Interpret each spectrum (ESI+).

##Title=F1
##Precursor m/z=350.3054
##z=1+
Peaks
[70.0658, 66] = C4H8N+
[74.0971, 46] = C4H12N+
[80.9481, 9]
[81.0704, 10] = C6H9+
[83.0501, 6] = C5H7O+
[93.0706, 6] = C7H9+
[95.0861, 6] = C7H11+
[109.1014, 8] = C8H13+
[121.1006, 6]
[150.0698, 6]
[293.2772, 6]
[332.2938, 17]
[333.2956, 6]
[350.3052, 100] = C22H40NO2+ precursor
$$$$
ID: Composition C22H40NO2+; not identified further. tR 257 s.

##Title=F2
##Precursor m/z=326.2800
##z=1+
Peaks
[57.0704, 12] = C4H9+
[74.0969, 100] = C4H12N+
[75.1004, 4]
[89.0597, 7]
[131.0850, 7] = C10H11+
[135.1164, 5] = C10H15+
[152.1432, 5] = C10H18N+
[157.1015, 4] = C12H13+
[187.1107, 9]
[194.1537, 12] = C12H20NO+
[195.1555, 5]
[251.1788, 6]
[269.1892, 14]
[270.1935, 5]
$$$$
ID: Composition C18H36N3O2+; not identified further. tR 273 s.

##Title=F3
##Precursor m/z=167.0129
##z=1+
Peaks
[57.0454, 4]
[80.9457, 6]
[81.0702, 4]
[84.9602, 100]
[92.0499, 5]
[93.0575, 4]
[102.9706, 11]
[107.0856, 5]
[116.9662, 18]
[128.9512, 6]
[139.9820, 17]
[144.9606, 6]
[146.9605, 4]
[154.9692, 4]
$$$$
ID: Unassigned. tR 288 s.

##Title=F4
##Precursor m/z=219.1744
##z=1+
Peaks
[73.0477, 6]
[90.9769, 13]
[105.0700, 6] = C8H9+
[107.0858, 7] = C8H11+
[109.1017, 5] = C8H13+
[119.0855, 11] = C9H11+
[121.1011, 7]
[133.1011, 6]
[147.1169, 7] = C11H15+
[161.1321, 6] = C12H17+
[174.9844, 10]
[177.1266, 6] = C12H17O+
[203.1432, 37] = C14H19O+
[219.1741, 100] = C15H23O+ precursor
$$$$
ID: Composition C15H23O+; not identified further. tR 296 s.

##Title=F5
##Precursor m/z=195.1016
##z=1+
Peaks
[91.0547, 17] = C7H7+
[107.0859, 23] = C8H11+
[117.0702, 15] = C9H9+
[119.0857, 27] = C9H11+
[135.0805, 54] = C9H11O+
[137.0597, 13] = C8H9O2+
[149.0961, 100] = C10H13O+
[150.0992, 11]
[155.0702, 9] = C8H11O3+
[162.0675, 9]
[163.0753, 20] = C10H11O2+
[167.1066, 46] = C10H15O2+
[177.0910, 53] = C11H13O2+
[195.1018, 60] = C11H15O3+ precursor
$$$$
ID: Likely formula C11H14O3 ([M+H]+, ion C11H15O3+). tR 303 s.

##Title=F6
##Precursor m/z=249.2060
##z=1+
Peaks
[57.0704, 16] = C4H9+
[59.0498, 100] = C3H7O+
[69.9733, 5]
[81.0701, 8] = C6H9+
[91.0548, 5] = C7H7+
[93.0702, 6] = C7H9+
[95.0858, 8] = C7H11+
[104.1073, 8]
[105.0696, 6] = C8H9+
[107.0856, 7] = C8H11+
[109.1011, 7] = C8H13+
[119.0848, 6] = C9H11+
[191.1787, 12]
[217.8988, 25]
$$$$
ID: Likely formula C13H28O4 ([M+H]+, ion C13H29O4+). tR 330 s.
Ranked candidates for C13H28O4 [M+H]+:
- 2-[2-(2-butoxypropoxy)propoxy]propan-1-ol, CCCCOC(C)COC(C)COC(C)CO, p=6%
- 3-[3-(3-butoxypropoxy)propoxy]propan-1-ol, CCCCOCCCOCCCOCCCO, p=6%
- not listed, p=88%

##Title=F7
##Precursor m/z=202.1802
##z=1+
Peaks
[57.0704, 20] = C4H9+
[62.0607, 22] = C2H8NO+
[71.0859, 15] = C5H11+
[72.0451, 24] = C3H6NO+
[73.0288, 10] = C3H5O2+
[133.1008, 8]
[145.0647, 9]
[147.1167, 11]
[156.1743, 12] = C10H22N+
[157.1007, 8]
[174.1852, 100] = C10H24NO+
[175.1882, 13]
[184.1696, 36] = C11H22NO+
[202.1799, 23] = C11H24NO2+ precursor
$$$$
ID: Likely formula C11H23NO2 ([M+H]+, ion C11H24NO2+). tR 360 s.
Ranked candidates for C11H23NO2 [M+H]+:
- CCCCCCCCN(C=O)CCO (in silico), p=19%
- not listed, p=81%

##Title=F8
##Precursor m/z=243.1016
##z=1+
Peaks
[81.0704, 1] = C6H9+
[143.0855, 2] = C11H11+
[187.0753, 5] = C12H11O2+
[197.0952, 1]
[199.1471, 3]
[215.1067, 11] = C14H15O2+
[216.1098, 1]
[220.2753, 2]
[225.0908, 11] = C15H13O2+
[226.0948, 2]
[228.0540, 1]
[228.0778, 8] = C14H12O3+•
[229.0818, 1]
[243.1014, 100] = C15H15O3+ precursor
$$$$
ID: Composition C15H15O3+; not identified further. tR 375 s.

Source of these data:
Source given for the study: environmental samples
Mass spectrometer: Q Exactive HF
Preparation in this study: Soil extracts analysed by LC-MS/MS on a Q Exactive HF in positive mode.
This injection: setting: forest; material: forest soil; method: positive mode LC-MS/MS, Q Exactive HF
Title: Tuebingen Forest Soil Meta-Metabolome
